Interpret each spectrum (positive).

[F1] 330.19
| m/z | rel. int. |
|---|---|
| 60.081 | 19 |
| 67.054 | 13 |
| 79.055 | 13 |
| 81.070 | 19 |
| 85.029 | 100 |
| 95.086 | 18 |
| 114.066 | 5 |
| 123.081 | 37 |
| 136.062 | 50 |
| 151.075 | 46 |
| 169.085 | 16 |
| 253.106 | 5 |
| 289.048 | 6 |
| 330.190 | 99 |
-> CAR 9:2;O2, C16H27NO6, [M+H]+; acylcarnitine by its class-specific fragments. RT 8.8 min.
Peaks: 60.081 C3H10N+ | 67.054 C5H7+ | 79.055 C6H7+ | 81.070 C6H9+ | 85.029 C4H5O2+ | 95.086 C7H11+ | 123.081 C8H11O+ | 151.075 C9H11O2+ | 169.085 C9H13O3+ | 253.106 C13H17O5+ loss of C3H11NO | 330.190 C16H28NO6+ (precursor)

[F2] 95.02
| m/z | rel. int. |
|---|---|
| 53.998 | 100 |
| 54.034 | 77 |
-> Not annotated. RT 6.7 min.

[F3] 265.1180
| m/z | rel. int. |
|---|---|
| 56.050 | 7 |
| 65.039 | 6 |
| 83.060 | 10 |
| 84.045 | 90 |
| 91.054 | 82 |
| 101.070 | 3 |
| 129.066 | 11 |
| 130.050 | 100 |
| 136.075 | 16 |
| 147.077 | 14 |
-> C13H16N2O4, seen as [M+H]+. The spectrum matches Phenylacetylglutamine, NC(=O)CCC(NC(=O)Cc1ccccc1)C(=O)O (MSI level 2). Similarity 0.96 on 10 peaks. RT 6.7 min.
Peaks: 56.050 C3H6N+ | 65.039 C5H5+ | 83.060 C4H7N2+ | 84.045 C4H6NO+ | 91.054 C7H7+ benzyl/tropylium | 101.070 C4H9N2O+ | 129.066 C5H9N2O2+ | 130.050 C5H8NO3+ | 136.075 C8H10NO+ | 147.077 C5H11N2O3+

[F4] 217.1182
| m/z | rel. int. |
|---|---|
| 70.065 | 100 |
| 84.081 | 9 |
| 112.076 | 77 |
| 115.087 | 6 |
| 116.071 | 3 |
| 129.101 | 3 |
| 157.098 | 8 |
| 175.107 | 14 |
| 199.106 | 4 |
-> [M+H]+, C9H16N2O4, CC(=O)NCCCC(NC(C)=O)C(=O)O, 2,5-Bis(acetylamino)pentanoic acid [level 2]. RT 8.0 min.
Peaks: 70.065 C4H8N+ | 84.081 C5H10N+ | 112.076 C6H10NO+ | 115.087 C5H11N2O+ | 116.071 C5H10NO2+ | 157.098 C7H13N2O2+ loss of C2H4O2 | 175.107 C7H15N2O3+ loss of C2H2O

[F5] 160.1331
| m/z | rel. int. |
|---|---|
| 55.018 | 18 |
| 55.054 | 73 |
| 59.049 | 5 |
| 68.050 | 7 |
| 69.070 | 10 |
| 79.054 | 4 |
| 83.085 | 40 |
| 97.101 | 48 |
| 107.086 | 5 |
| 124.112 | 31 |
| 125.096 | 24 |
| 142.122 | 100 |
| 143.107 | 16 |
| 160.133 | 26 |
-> Level 2: Pregabalin | C8H17NO2 | [M+H]+ | C(C(=O)O)C(CN)CC(C)C. RT 8.8 min.
Peaks: 55.018 C3H3O+ | 55.054 C4H7+ | 59.049 C3H7O+ | 68.050 C4H6N+ loss of C4H12O2 | 69.070 C5H9+ loss of C3H9NO2 | 79.054 C6H7+ loss of C2H11NO2 | 83.085 C6H11+ loss of C2H7NO2 | 97.101 C7H13+ loss of CH5NO2 | 107.086 C8H11+ loss of 2 H2O + NH3 | 124.112 C8H14N+ loss of 2 H2O | 125.096 C8H13O+ loss of H2O + NH3 | 142.122 C8H16NO+ loss of H2O | 143.107 C8H15O2+ loss of NH3 | 160.133 C8H18NO2+ (precursor)

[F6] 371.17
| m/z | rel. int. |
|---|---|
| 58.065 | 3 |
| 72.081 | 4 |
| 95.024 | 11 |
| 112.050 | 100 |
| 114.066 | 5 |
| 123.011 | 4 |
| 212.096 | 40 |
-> Unassigned. RT 8.6 min.

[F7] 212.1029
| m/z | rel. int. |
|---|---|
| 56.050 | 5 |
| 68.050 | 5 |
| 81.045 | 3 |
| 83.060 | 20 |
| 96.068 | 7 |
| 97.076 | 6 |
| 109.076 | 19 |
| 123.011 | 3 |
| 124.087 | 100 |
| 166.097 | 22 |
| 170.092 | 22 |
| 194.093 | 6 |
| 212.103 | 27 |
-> C9H13N3O3, [M+H]+: N-Acetyl-3-methylhistidine or an isomer (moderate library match). CC(=O)NC(Cc1cncn1C)C(=O)O. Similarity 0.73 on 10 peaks. RT 7.8 min.
Peaks: 83.060 C4H7N2+ | 97.076 C5H9N2+ | 109.076 C6H9N2+ | 124.087 C6H10N3+ loss of C3H4O3 | 166.097 C8H12N3O+ loss of CH2O2 | 170.092 C7H12N3O2+ loss of C2H2O | 194.093 C9H12N3O2+ loss of H2O | 212.103 C9H14N3O3+ (precursor)

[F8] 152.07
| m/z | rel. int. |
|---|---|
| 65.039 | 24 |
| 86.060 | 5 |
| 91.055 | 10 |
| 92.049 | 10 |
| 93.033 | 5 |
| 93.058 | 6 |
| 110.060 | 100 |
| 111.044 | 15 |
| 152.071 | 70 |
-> Level 2: 2-Acetamidophenol | C8H9NO2 | [M+H]+ | c1(NC(C)=O)ccccc1O Ambiguous: Acetaminophen (CC(=O)Nc1ccc(O)cc1) fits too. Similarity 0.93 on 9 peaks. RT 7.2 min.
Peaks: 65.039 C5H5+ loss of C3H5NO2 | 92.049 C6H6N+ loss of C2H4O2 | 93.033 C6H5O+ loss of C2H5NO | 110.060 C6H8NO+ loss of C2H2O | 111.044 C6H7O2+ loss of C2H3N | 152.071 C8H10NO2+ (precursor)

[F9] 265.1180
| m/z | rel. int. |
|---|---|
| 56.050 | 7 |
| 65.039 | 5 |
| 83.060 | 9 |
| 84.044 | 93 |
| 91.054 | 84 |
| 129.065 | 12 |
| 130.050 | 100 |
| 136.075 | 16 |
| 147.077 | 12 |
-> C13H16N2O4, seen as [M+H]+. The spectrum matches Phenylacetylglutamine, NC(=O)CCC(NC(=O)Cc1ccccc1)C(=O)O (MSI level 2). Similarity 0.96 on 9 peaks. RT 7.0 min.
Peaks: 56.050 C3H6N+ | 65.039 C5H5+ | 83.060 C4H7N2+ | 84.044 C4H6NO+ | 91.054 C7H7+ benzyl/tropylium | 129.065 C5H9N2O2+ | 130.050 C5H8NO3+ | 136.075 C8H10NO+ | 147.077 C5H11N2O3+

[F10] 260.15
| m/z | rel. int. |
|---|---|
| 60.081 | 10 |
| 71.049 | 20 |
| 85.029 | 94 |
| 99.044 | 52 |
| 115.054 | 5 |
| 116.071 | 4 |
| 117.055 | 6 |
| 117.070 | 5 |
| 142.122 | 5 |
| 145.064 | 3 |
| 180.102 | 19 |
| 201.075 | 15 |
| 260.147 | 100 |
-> [M+H]+ of CAR 5:1;O, C12H21NO5 (rule-based lipid annotation). RT 8.3 min.
Peaks: 60.081 C3H10N+ | 71.049 C4H7O+ | 85.029 C4H5O2+ | 99.044 C5H7O2+ | 115.054 C9H7+ | 117.055 C5H9O3+ | 117.070 C9H9+ | 142.122 C8H16NO+ | 180.102 C10H14NO2+ loss of C2H8O3 | 201.075 C9H13O5+ loss of C3H9N | 260.147 C12H22NO5+ (precursor)

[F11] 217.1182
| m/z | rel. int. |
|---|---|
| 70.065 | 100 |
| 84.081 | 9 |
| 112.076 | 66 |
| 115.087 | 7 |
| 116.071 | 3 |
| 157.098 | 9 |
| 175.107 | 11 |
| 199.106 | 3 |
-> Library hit: 2,5-Bis(acetylamino)pentanoic acid; C9H16N2O4; [M+H]+; CC(=O)NCCCC(NC(C)=O)C(=O)O. RT 7.5 min.
Peaks: 70.065 C4H8N+ | 84.081 C5H10N+ | 112.076 C6H10NO+ | 115.087 C5H11N2O+ | 116.071 C5H10NO2+ | 157.098 C7H13N2O2+ loss of C2H4O2 | 175.107 C7H15N2O3+ loss of C2H2O

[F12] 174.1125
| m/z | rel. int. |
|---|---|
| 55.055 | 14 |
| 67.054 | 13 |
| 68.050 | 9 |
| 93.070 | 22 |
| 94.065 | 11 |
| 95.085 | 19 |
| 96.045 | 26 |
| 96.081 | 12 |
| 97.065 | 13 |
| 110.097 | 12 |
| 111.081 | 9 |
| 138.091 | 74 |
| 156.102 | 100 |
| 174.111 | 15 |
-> C8H15NO3, [M+H]+: swainsonine or an isomer (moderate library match). OC1CN2CCCC(O)C2C1O. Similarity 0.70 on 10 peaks. RT 7.8 min.
Peaks: 67.054 C5H7+ | 68.050 C4H6N+ | 93.070 C7H9+ loss of CH7NO3 | 96.081 C6H10N+ loss of C2H6O3 | 97.065 C6H9O+ loss of C2H7NO2 | 110.097 C7H12N+ loss of CH2O2 + H2O | 138.091 C8H12NO+ loss of 2 H2O | 156.102 C8H14NO2+ loss of H2O | 174.111 C8H16NO3+ (precursor)

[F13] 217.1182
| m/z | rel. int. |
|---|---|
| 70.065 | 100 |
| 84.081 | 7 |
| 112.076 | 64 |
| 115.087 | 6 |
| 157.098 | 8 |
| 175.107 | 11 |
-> 2,5-Bis(acetylamino)pentanoic acid, C9H16N2O4, [M+H]+, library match (level 2). SMILES C(C)(=O)NC(CCCNC(C)=O)C(=O)O. RT 7.8 min.
Peaks: 70.065 C4H8N+ | 84.081 C5H10N+ | 112.076 C6H10NO+ | 115.087 C5H11N2O+ | 157.098 C7H13N2O2+ loss of C2H4O2 | 175.107 C7H15N2O3+ loss of C2H2O

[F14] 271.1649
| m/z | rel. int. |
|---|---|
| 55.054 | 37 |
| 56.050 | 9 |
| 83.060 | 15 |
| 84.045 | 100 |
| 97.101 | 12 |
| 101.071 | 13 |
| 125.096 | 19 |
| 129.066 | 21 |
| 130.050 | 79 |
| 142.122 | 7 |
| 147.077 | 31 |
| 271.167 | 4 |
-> [M+H]+ of FA 8:1 amide of glutamine, C13H22N2O4; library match, given at the level the spectrum supports. RT 6.9 min.
Peaks: 55.054 C4H7+ | 56.050 C3H6N+ | 83.060 C4H7N2+ | 84.045 C4H6NO+ | 97.101 C7H13+ | 101.071 C4H9N2O+ | 125.096 C8H13O+ | 129.066 C5H9N2O2+ | 130.050 C5H8NO3+ | 142.122 C8H16NO+ | 147.077 C5H11N2O3+ | 271.167 C13H23N2O4+ (precursor)

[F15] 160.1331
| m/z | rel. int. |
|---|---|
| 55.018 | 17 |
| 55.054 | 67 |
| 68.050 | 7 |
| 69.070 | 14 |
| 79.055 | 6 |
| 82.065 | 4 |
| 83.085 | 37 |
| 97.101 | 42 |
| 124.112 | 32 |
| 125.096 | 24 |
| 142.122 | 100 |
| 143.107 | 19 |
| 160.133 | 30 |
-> Neutral formula C8H17NO2 ([M+H]+); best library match Pregabalin, SMILES CC(C)CC(CN)CC(=O)O. RT 8.5 min.
Peaks: 55.018 C3H3O+ | 55.054 C4H7+ | 68.050 C4H6N+ loss of C4H12O2 | 69.070 C5H9+ loss of C3H9NO2 | 79.055 C6H7+ loss of C2H11NO2 | 83.085 C6H11+ loss of C2H7NO2 | 97.101 C7H13+ loss of CH5NO2 | 124.112 C8H14N+ loss of 2 H2O | 125.096 C8H13O+ loss of H2O + NH3 | 142.122 C8H16NO+ loss of H2O | 143.107 C8H15O2+ loss of NH3 | 160.133 C8H18NO2+ (precursor)

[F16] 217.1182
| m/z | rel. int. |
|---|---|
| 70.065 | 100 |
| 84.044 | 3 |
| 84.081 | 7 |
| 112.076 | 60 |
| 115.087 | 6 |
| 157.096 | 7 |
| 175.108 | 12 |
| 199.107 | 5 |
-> 2,5-Bis(acetylamino)pentanoic acid, C9H16N2O4, [M+H]+, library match (level 2). SMILES CC(=O)NCCCC(NC(C)=O)C(=O)O. RT 7.2 min.
Peaks: 70.065 C4H8N+ | 84.081 C5H10N+ | 112.076 C6H10NO+ | 115.087 C5H11N2O+ | 175.108 C7H15N2O3+ loss of C2H2O | 199.107 C9H15N2O3+ loss of H2O

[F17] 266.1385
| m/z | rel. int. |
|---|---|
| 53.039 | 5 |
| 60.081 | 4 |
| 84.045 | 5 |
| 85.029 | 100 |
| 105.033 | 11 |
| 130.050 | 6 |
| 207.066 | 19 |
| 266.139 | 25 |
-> Benzoyl-carnitine, C14H20NO4, [M]+, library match (level 2). SMILES C[N+](C)(C)CC(CC(=O)O)OC(=O)c1ccccc1. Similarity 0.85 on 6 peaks. RT 7.5 min.
Peaks: 60.081 C3H10N+ protonated trimethylamine | 85.029 C4H5O2+ acylcarnitine marker | 105.033 C7H5O+ benzoyl | 266.139 C14H20NO4+ (precursor)

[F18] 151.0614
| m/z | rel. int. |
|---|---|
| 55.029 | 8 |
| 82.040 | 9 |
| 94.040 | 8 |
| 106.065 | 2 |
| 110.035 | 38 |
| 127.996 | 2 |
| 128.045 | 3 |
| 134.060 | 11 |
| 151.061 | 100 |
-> C6H6N4O, [M+H]+: 6-methoxy-9H-purine or an isomer (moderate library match). COc1ncnc2[nH]cnc12. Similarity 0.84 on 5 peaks. RT 7.9 min.
Peaks: 55.029 C2H3N2+ loss of C4H4N2O | 82.040 C3H4N3+ loss of C3H3NO | 94.040 C4H4N3+ loss of C2H3NO | 110.035 C4H4N3O+ loss of C2H3N | 151.061 C6H7N4O+ (precursor)

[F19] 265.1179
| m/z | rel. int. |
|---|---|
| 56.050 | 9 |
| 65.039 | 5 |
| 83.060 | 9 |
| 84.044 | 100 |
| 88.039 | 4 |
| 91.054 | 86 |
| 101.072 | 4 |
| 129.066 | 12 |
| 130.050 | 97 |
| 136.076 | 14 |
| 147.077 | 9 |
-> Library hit: Phenylacetylglutamine; C13H16N2O4; [M+H]+; NC(=O)CCC(NC(=O)Cc1ccccc1)C(=O)O. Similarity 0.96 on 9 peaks. RT 7.3 min.
Peaks: 56.050 C3H6N+ | 83.060 C4H7N2+ | 84.044 C4H6NO+ | 91.054 C7H7+ benzyl/tropylium | 101.072 C4H9N2O+ | 129.066 C5H9N2O2+ | 130.050 C5H8NO3+ | 136.076 C8H10NO+ | 147.077 C5H11N2O3+

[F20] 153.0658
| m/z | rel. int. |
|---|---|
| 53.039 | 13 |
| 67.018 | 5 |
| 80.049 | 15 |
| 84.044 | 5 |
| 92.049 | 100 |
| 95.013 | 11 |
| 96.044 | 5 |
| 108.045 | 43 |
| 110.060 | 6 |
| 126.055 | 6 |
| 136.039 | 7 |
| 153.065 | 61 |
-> [M+H]+ of C7H8N2O2; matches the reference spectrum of C(=N)(O)c1cn(C)ccc1=O. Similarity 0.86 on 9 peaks. RT 7.0 min.
Peaks: 53.039 C4H5+ | 67.018 C4H3O+ loss of C3H6N2O | 80.049 C5H6N+ loss of C2H3NO2 | 84.044 C4H6NO+ loss of C3H3NO | 92.049 C6H6N+ loss of CH3NO2 | 95.013 C5H3O2+ loss of C2H6N2 | 108.045 C6H6NO+ loss of CH3NO | 136.039 C7H6NO2+ loss of NH3 | 153.065 C7H9N2O2+ (precursor)

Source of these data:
Source: Homo sapiens
MS platform: Q Exactive
Preparation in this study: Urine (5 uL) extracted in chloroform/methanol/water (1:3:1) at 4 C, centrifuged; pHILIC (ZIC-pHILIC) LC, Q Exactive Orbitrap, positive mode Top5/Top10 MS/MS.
Clinical group: resistant hypertension patients
Smoking: NonSmoker
Extract: chloroform/methanol/water (1:3:1)
Material: urine
Method: pHILIC, Q Exactive, positive mode MS/MS
Project: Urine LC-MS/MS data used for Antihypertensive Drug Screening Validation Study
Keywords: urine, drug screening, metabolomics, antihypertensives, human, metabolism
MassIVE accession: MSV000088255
